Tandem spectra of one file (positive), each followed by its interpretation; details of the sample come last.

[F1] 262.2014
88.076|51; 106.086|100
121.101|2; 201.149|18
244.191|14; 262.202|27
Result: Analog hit: a known compound | O=C(CCCCCCCCCO)N(CCO)CCO | [M+H]+ | delta -14.0157 | -CH2. So [M+H]+ of C13H27NO4. Most simply one CH2 fewer (demethylated form or lower homolog), position undetermined. The scaffold is a hypothesis. RT = 4.3 min.
Peak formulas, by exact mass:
  m/z 88.076 C4H10NO+ (loss of C9H18O3)
  m/z 106.086 C4H12NO2+ (loss of C9H16O2)
  m/z 121.101 C9H13+ (loss of C4H15NO4)
  m/z 201.149 C11H21O3+ (loss of C2H7NO)
  m/z 244.191 C13H26NO3+ (loss of H2O)
  m/z 262.202 C13H28NO4+ precursor

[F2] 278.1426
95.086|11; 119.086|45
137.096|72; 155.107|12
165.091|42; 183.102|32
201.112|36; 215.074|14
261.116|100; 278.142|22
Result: Ion C12H24NO4S+, likely [M+NH4]+ of C12H20O4S; structure open. Estimated probability 0.94. RT = 4.3 min.
Peak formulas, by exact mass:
  m/z 95.086 C7H11+ (loss of C5H13NO4S)
  m/z 119.086 C9H11+ (loss of C3H13NO4S)
  m/z 137.096 C9H13O+ (loss of C3H11NO3S)
  m/z 155.107 C9H15O2+ (loss of C3H9NO2S)
  m/z 165.091 C10H13O2+ (loss of C2H11NO2S)
  m/z 183.102 C10H15O3+ (loss of C2H9NOS)
  m/z 201.112 C10H17O4+ (loss of C2H7NS)
  m/z 215.074 C10H15O3S+ (loss of C2H9NO)
  m/z 261.116 C12H21O4S+ (loss of NH3)
  m/z 278.142 C12H24NO4S+ precursor

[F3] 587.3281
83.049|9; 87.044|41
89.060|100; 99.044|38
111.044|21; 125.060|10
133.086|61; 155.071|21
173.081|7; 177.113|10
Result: Ion formula C26H51O14+; adduct and structure open. Estimated probability 0.97. RT = 4.4 min.
Peak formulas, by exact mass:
  m/z 83.049 C5H7O+
  m/z 87.044 C4H7O2+
  m/z 89.060 C4H9O2+
  m/z 99.044 C5H7O2+
  m/z 111.044 C6H7O2+
  m/z 125.060 C7H9O2+
  m/z 133.086 C6H13O3+
  m/z 155.071 C8H11O3+
  m/z 173.081 C8H13O4+
  m/z 177.113 C8H17O4+

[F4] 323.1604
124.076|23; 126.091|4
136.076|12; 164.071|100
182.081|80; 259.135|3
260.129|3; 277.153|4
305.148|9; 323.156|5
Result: Best ion formula, uncertain: C16H23N2O5+. Estimated probability 0.51. RT = 4.4 min.
Peak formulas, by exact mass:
  m/z 124.076 C7H10NO+ (loss of C9H13NO4)
  m/z 136.076 C8H10NO+ (loss of C8H13NO4)
  m/z 164.071 C9H10NO2+ (loss of C7H13NO3)
  m/z 182.081 C9H12NO3+ (loss of C7H11NO2)

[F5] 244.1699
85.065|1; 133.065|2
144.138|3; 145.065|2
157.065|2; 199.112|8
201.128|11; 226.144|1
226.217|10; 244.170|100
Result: Ion C16H22NO+, likely [M+H]+ of C16H21NO; structure open. Likely class: Morphinans. Estimated probability 1.00. RT = 4.6 min.
Possible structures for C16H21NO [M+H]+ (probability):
  0.20 3-Hydroxymorphinan, Oc1ccc2c(c1)C13CCCCC1C(C2)NCC3
  0.13 O=C1CC=CC2=C1CC1NCCC23CCCCC13
  0.07 Oc1ccc2c(c1)C13CCCCC1(CCN3)CC2
  0.60 none of these
Peak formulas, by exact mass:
  m/z 85.065 C5H9O+ (loss of C11H13N)
  m/z 133.065 C9H9O+ (loss of C7H13N)
  m/z 144.138 C8H18NO+ (loss of C8H4)
  m/z 145.065 C10H9O+ (loss of C6H13N)
  m/z 157.065 C11H9O+ (loss of C5H13N)
  m/z 199.112 C14H15O+ (loss of C2H7N)
  m/z 201.128 C14H17O+ (loss of C2H5N)
  m/z 244.170 C16H22NO+ precursor

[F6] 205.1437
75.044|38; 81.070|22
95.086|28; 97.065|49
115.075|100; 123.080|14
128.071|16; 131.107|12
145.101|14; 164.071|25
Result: Ion C10H21O4+, likely [M+H]+ of C10H20O4; structure open. Estimated probability 0.93. RT = 4.6 min.
Peak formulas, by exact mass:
  m/z 75.044 C3H7O2+ (loss of C7H14O2)
  m/z 81.070 C6H9+ (loss of C4H12O4)
  m/z 95.086 C7H11+ (loss of C3H10O4)
  m/z 97.065 C6H9O+ (loss of C4H12O3)
  m/z 115.075 C6H11O2+ (loss of C4H10O2)
  m/z 123.080 C8H11O+ (loss of C2H10O3)
  m/z 131.107 C7H15O2+ (loss of C3H6O2)

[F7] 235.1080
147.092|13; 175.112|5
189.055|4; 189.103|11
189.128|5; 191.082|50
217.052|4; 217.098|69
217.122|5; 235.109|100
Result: Ion C12H15N2O3+, likely [M+H]+ of C12H14N2O3; structure open. Estimated probability 0.94. RT = 4.6 min.
Possible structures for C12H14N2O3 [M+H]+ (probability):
  0.29 4-(2-hydroxyethyl)-6,7-dimethyl-1H-quinoxaline-2,3-dione, Cc1cc2[nH]c(=O)c(=O)n(CCO)c2cc1C
  0.71 none of these
Peak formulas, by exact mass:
  m/z 147.092 C9H11N2+ (loss of C3H4O3)
  m/z 189.055 C11H9O3+ (loss of CH6N2)
  m/z 189.103 C11H13N2O+ (loss of CH2O2)
  m/z 191.082 C10H11N2O2+ (loss of C2H4O)
  m/z 217.098 C12H13N2O2+ (loss of H2O)
  m/z 235.109 C12H15N2O3+ precursor

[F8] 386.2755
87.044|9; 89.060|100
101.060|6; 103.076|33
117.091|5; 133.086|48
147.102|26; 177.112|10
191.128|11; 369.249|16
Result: Ion C17H40NO8+, likely [M+NH4]+ of C17H36O8; structure open. Likely class: Organooxygen compounds. Estimated probability 0.96. RT = 4.7 min.
Peak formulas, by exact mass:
  m/z 87.044 C4H7O2+
  m/z 89.060 C4H9O2+
  m/z 101.060 C5H9O2+
  m/z 103.076 C5H11O2+
  m/z 117.091 C6H13O2+
  m/z 133.086 C6H13O3+
  m/z 147.102 C7H15O3+
  m/z 177.112 C8H17O4+
  m/z 191.128 C9H19O4+ (loss of C8H21NO4)
  m/z 369.249 C17H37O8+ (loss of NH3)

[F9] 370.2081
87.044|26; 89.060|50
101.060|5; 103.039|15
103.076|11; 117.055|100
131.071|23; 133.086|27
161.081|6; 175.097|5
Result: Ion C15H32NO9+, likely [M+NH4]+ of C15H28O9; structure open. Likely class: Carboxylic acids and derivatives. Estimated probability 0.93. RT = 4.8 min.
Possible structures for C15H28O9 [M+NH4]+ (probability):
  0.17 COC(=O)CCOCCOCCOCCOCCOCCC(=O)O
  0.15 CCOC(=O)COCCOCCOCCOCCOCC(=O)OC (in silico)
  0.08 COC(=O)CCOCCOCCOCCOCCOCC(=O)OC
  0.60 none of these
Peak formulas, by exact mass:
  m/z 87.044 C4H7O2+
  m/z 89.060 C4H9O2+
  m/z 101.060 C5H9O2+
  m/z 103.039 C4H7O3+
  m/z 103.076 C5H11O2+
  m/z 117.055 C5H9O3+
  m/z 131.071 C6H11O3+
  m/z 133.086 C6H13O3+
  m/z 161.081 C7H13O4+
  m/z 175.097 C8H15O4+ (loss of C7H17NO5)

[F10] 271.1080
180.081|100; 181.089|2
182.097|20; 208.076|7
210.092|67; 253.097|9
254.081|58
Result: [M+H]+ of 10,11-Dihydro-10,11-dihydroxycarbamazepine (C15H14N2O3); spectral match. NC(=O)N1c2ccccc2C(O)C(O)c2ccccc21. RT = 4.9 min.
Peak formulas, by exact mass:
  m/z 180.081 C13H10N+ (loss of C2H5NO3)
  m/z 182.097 C13H12N+ (loss of C2H3NO3)
  m/z 208.076 C14H10NO+ (loss of CH5NO2)
  m/z 210.092 C14H12NO+ (loss of CH3NO2)
  m/z 253.097 C15H13N2O2+ (loss of H2O)
  m/z 254.081 C15H12NO3+ (loss of NH3)

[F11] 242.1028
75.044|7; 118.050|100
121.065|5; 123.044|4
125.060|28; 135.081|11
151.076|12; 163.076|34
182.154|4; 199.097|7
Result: Neutral formula C11H15NO5 ([M+H]+); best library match methocarbamol, SMILES COc1ccccc1OCC(O)COC(N)=O. Belongs to Benzenoids > Phenol ethers. RT = 4.9 min.
Peak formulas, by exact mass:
  m/z 118.050 C4H8NO3+ (*CC(O)COC(N)=O)
  m/z 121.065 C8H9O+ (loss of C3H7NO4)
  m/z 123.044 C7H7O2+ (*Oc1ccccc1OC)
  m/z 125.060 C7H9O2+ (*Oc1ccccc1OC)
  m/z 135.081 C9H11O+ (loss of C2H5NO4)
  m/z 151.076 C9H11O2+ (loss of C2H5NO3)
  m/z 163.076 C10H11O2+ (loss of CH5NO3)
  m/z 199.097 C10H15O4+ (loss of HNCO)

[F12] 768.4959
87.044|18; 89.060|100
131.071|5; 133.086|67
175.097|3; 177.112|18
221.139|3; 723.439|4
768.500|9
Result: Ion C34H74NO17+, likely [M+NH4]+ of C34H70O17; structure open. Likely class: Organooxygen compounds. Estimated probability 0.90. RT = 5.0 min.
Possible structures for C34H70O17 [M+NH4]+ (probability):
  0.07 CCC(CO)(COCCOCCOCCOCCOCCOCCOCCO)COCCOCCOCCOCCOCCOCCOCCO (in silico)
  0.04 CCC(COCCOCCOCCOCCO)(COCCOCCOCCOCCOCCO)COCCOCCOCCOCCOCCO (in silico)
  0.89 none of these
Peak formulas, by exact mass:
  m/z 87.044 C4H7O2+
  m/z 89.060 C4H9O2+
  m/z 131.071 C6H11O3+
  m/z 133.086 C6H13O3+
  m/z 177.112 C8H17O4+
  m/z 768.500 C34H74NO17+ precursor

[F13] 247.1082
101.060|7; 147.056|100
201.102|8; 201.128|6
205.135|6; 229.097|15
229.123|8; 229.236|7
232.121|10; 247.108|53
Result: Ion C13H15N2O3+, likely [M+H]+ of C13H14N2O3; structure open. Estimated probability 0.89. RT = 5.1 min.
Peak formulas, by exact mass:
  m/z 101.060 C5H9O2+ (loss of C8H6N2O)
  m/z 147.056 C8H7N2O+ (loss of C5H8O2)
  m/z 201.102 C12H13N2O+ (loss of CH2O2)
  m/z 229.097 C13H13N2O2+ (loss of H2O)
  m/z 247.108 C13H15N2O3+ precursor

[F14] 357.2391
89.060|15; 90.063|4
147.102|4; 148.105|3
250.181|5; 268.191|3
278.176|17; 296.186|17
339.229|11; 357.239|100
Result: Ion formula C18H33N2O5+; adduct and structure open. Estimated probability 1.00. RT = 5.1 min.
Peak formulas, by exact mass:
  m/z 147.102 C7H15O3+
  m/z 250.181 C15H24NO2+ (loss of C3H9NO3)
  m/z 268.191 C15H26NO3+ (loss of C3H7NO2)
  m/z 278.176 C16H24NO3+ (loss of C2H9NO2)
  m/z 296.186 C16H26NO4+ (loss of C2H7NO)
  m/z 339.229 C18H31N2O4+ (loss of H2O)
  m/z 357.239 C18H33N2O5+ precursor

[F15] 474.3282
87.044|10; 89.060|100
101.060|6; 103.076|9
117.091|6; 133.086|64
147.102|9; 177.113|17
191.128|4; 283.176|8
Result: Ion C21H48NO10+, likely [M+NH4]+ of C21H44O10; structure open. Likely class: Organooxygen compounds. Estimated probability 0.97. RT = 5.1 min.
Possible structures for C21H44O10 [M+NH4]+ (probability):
  0.12 CCOCCOCCOCCOCCOCCOCCOCCOCCOCCOC
  0.88 none of these
Peak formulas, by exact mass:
  m/z 87.044 C4H7O2+
  m/z 89.060 C4H9O2+
  m/z 101.060 C5H9O2+
  m/z 103.076 C5H11O2+
  m/z 117.091 C6H13O2+
  m/z 133.086 C6H13O3+
  m/z 147.102 C7H15O3+
  m/z 177.113 C8H17O4+
  m/z 283.176 C12H27O7+ (loss of C9H21NO3)

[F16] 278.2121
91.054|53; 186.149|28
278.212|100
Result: Ion C17H28NO2+, likely [M]+ of C17H28NO2; structure open. Estimated probability 0.91. RT = 5.2 min.
Possible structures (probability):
  0.18 C[N+](C)(CCCCCCCC(=O)O)Cc1ccccc1 as [M]+ (in silico)
  0.04 10-(benzylamino)decanoic acid, O=C(O)CCCCCCCCCNCc1ccccc1 as [M+H]+
  0.78 none of these
Peak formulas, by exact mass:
  m/z 91.054 C7H7+ (loss of C10H21NO2)
  m/z 186.149 C10H20NO2+ (loss of C7H8)
  m/z 278.212 C17H28NO2+ precursor

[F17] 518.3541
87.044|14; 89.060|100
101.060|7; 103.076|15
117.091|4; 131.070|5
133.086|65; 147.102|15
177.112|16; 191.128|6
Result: Ion C23H52NO11+, likely [M+NH4]+ of C23H48O11; structure open. Likely class: Organooxygen compounds. Estimated probability 0.96. RT = 5.2 min.
Peak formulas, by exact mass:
  m/z 87.044 C4H7O2+
  m/z 89.060 C4H9O2+
  m/z 101.060 C5H9O2+
  m/z 103.076 C5H11O2+
  m/z 117.091 C6H13O2+
  m/z 131.070 C6H11O3+
  m/z 133.086 C6H13O3+
  m/z 147.102 C7H15O3+
  m/z 177.112 C8H17O4+
  m/z 191.128 C9H19O4+

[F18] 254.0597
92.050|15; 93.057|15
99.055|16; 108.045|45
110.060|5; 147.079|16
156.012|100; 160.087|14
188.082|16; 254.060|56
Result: Ion C10H12N3O3S+, likely [M+H]+ of C10H11N3O3S; structure open. Likely class: Benzene and substituted derivatives. Estimated probability 1.00. RT = 5.3 min.
Peak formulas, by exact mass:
  m/z 92.050 C6H6N+ (loss of C4H6N2O3S)
  m/z 93.057 C6H7N+•
  m/z 99.055 C4H7N2O+ (loss of C6H5NO2S)
  m/z 108.045 C6H6NO+ (loss of C4H6N2O2S)
  m/z 110.060 C6H8NO+ (loss of C4H4N2O2S)
  m/z 147.079 C8H9N3+•
  m/z 156.012 C6H6NO2S+ (loss of C4H6N2O)
  m/z 160.087 C9H10N3+ (loss of CH2O3S)
  m/z 188.082 C10H10N3O+ (loss of H2O2S)
  m/z 254.060 C10H12N3O3S+ precursor

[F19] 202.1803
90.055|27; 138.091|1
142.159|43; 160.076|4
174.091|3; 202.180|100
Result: Ion C11H24NO2+, likely [M+H]+ of C11H23NO2; structure open. Likely class: Carboxylic acids and derivatives. Estimated probability 0.98. RT = 5.3 min.
Possible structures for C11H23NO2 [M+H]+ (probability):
  0.06 CCCCCC(CC)NC(C)C(=O)O
  0.04 3-(octylamino)propanoic acid, CCCCCCCCNCCC(=O)O
  0.90 none of these
Peak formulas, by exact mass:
  m/z 90.055 C3H8NO2+ (loss of C8H16)
  m/z 142.159 C9H20N+ (loss of C2H4O2)
  m/z 202.180 C11H24NO2+ precursor

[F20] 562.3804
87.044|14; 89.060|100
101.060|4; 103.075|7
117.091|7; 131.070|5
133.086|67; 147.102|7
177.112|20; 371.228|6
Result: Ion C25H56NO12+, likely [M+NH4]+ of C25H52O12; structure open. Estimated probability 0.97. RT = 5.4 min.
Possible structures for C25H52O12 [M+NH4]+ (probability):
  0.06 CC(C)OCCOCCOCCOCCOCCOCCOCCOCCOCCOCCOCCO
  0.05 CCOCCOCCOCCOCCOCCOCCOCCOCCOCCOCCOCCOC
  0.04 CC(COCCOCCOCCOCCOCCO)OCC(C)OCC(C)OCCOCCOCCO (in silico)
  0.85 none of these
Peak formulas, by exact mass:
  m/z 87.044 C4H7O2+
  m/z 89.060 C4H9O2+
  m/z 101.060 C5H9O2+
  m/z 103.075 C5H11O2+
  m/z 117.091 C6H13O2+
  m/z 131.070 C6H11O3+
  m/z 133.086 C6H13O3+
  m/z 147.102 C7H15O3+
  m/z 177.112 C8H17O4+
  m/z 371.228 C16H35O9+ (loss of C9H21NO3)

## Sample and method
Source given for the study: environmental samples
Acquired on: Q Exactive
Study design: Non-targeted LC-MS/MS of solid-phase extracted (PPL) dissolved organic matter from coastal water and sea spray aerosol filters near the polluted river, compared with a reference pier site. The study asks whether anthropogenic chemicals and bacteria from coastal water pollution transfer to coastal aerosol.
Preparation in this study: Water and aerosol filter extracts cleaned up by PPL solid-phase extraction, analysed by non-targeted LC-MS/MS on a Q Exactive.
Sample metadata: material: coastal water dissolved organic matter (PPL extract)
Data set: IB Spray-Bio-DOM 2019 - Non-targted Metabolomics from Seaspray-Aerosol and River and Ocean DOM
